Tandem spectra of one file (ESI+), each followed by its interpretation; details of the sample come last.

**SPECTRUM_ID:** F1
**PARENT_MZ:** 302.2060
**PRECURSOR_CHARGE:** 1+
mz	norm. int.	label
84.081	1000	C5H10N+
70.066	612	C4H8N+
129.102	495	C6H13N2O+
86.097	372	C5H12N+
110.072	272	C5H8N3+
116.071	232	C5H10NO2+
72.082	223	C4H10N+
130.106	145
84.045	133	C4H6NO+
120.081	109	C8H10N+
Call: C14H28N3O4+; most likely C14H27N3O4 as [M+H]+. No structure assigned. Observed at 7.3 min.

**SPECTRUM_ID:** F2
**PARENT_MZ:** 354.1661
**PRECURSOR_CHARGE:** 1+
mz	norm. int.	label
161.107	1000	C10H13N2+
336.155	814	C16H22N3O5+
110.072	453	C5H8N3+
70.066	314	C4H8N+
84.081	303	C5H10N+
354.167	277	precursor
179.118	144	C10H15N2O+
86.097	119	C5H12N+
209.104	111
129.102	106	C6H13N2O+
Call: C16H24N3O6+; most likely C16H23N3O6 as [M+H]+. No structure assigned. Observed at 7.4 min.

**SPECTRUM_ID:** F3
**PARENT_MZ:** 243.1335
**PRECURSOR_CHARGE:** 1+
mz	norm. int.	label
243.134	1000	precursor
197.129	830	C10H17N2O2+
84.081	360	C5H10N+
151.123	326	C9H15N2+
70.066	290	C4H8N+
184.112	257
86.097	208	C5H12N+
72.081	138	C4H10N+
141.066	125	C6H9N2O2+
83.061	102	C4H7N2+
Call: C11H19N2O4+; most likely C11H18N2O4 as [M+H]+. No structure assigned. Observed at 7.4 min.

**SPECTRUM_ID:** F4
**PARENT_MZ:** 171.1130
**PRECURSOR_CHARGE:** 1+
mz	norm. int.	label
116.071	1000	C5H10NO2+
70.066	948	C4H8N+
84.081	364	C5H10N+
156.011	261
128.071	220	C6H10NO2+
86.097	196	C5H12N+
110.105	145
155.027	138
128.107	115	C7H14NO+
127.087	115	C6H11N2O+
Call: The ion is C8H15N2O2+. Observed at 7.4 min.

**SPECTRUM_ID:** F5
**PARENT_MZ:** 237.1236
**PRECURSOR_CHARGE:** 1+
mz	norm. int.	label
148.112	1000	C10H14N+
175.123	854	C11H15N2+
237.123	240	precursor
158.096	200	C11H12N+
84.081	171	C5H10N+
94.066	143	C6H8N+
123.055	142	C6H7N2O+
176.107	70	C11H14NO+
82.066	65	C5H8N+
120.081	64	C8H10N+
Call: The ion is C12H17N2O3+. Observed at 7.4 min.
Candidates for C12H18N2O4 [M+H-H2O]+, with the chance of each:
  pyrraline, NC(CCCCn1c(C=O)ccc1CO)C(=O)O: 0.25
  not listed: 0.75

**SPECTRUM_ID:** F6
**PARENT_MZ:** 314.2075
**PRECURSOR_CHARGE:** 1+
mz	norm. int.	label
70.066	1000	C4H8N+
215.139	932	C10H19N2O3+
72.081	264	C4H10N+
169.134	143	C9H17N2O+
314.208	140	precursor
197.128	133	C10H17N2O2+
116.071	66	C5H10NO2+
84.081	58	C5H10N+
86.097	27
98.060	26
Call: C15H28N3O4+; most likely C15H27N3O4 as [M+H]+. No structure assigned. Likely class: Carboxylic acids and derivatives. Observed at 7.4 min.
Candidates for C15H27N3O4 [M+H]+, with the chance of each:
  Val-Pro-Val, CC(C)C(N)C(=O)N1CCCC1C(=O)NC(C(=O)O)C(C)C: 0.22
  Pro-Val-Val, CC(C)C(NC(=O)C(NC(=O)C1CCCN1)C(C)C)C(=O)O: 0.08
  Val-Val-Pro, CC(C)C(N)C(=O)NC(C(=O)N1CCCC1C(=O)O)C(C)C: 0.06
  not listed: 0.64

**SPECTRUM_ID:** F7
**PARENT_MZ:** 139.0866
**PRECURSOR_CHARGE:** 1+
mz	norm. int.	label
121.076	1000	C7H9N2+
139.086	963	precursor
109.076	552	C6H9N2+
96.069	125
94.066	54	C6H8N+
108.068	48
110.084	38
111.056	21
Call: The ion is C7H11N2O+. Observed at 7.6 min.

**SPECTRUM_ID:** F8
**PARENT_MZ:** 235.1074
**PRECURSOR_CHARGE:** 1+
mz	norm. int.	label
235.108	1000	precursor
130.065	363	C9H8N+
171.092	332	C11H11N2+
159.092	201	C10H11N2+
173.107	188	C11H13N2+
189.102	160	C11H13N2O+
217.097	135	C12H13N2O2+
70.066	102	C4H8N+
120.081	101	C8H10N+
144.081	95	C10H10N+
Call: C12H15N2O3+; most likely C12H14N2O3 as [M+H]+. No structure assigned. Observed at 7.6 min.

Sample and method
Organism: Streptomyces cattleya
Mass spectrometer: Q Exactive
Study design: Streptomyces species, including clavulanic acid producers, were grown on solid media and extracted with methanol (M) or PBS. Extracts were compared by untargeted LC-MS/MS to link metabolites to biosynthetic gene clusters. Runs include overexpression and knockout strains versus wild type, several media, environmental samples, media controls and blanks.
Sample: genotype: wild type; medium: R5A; extract: PBS
Project: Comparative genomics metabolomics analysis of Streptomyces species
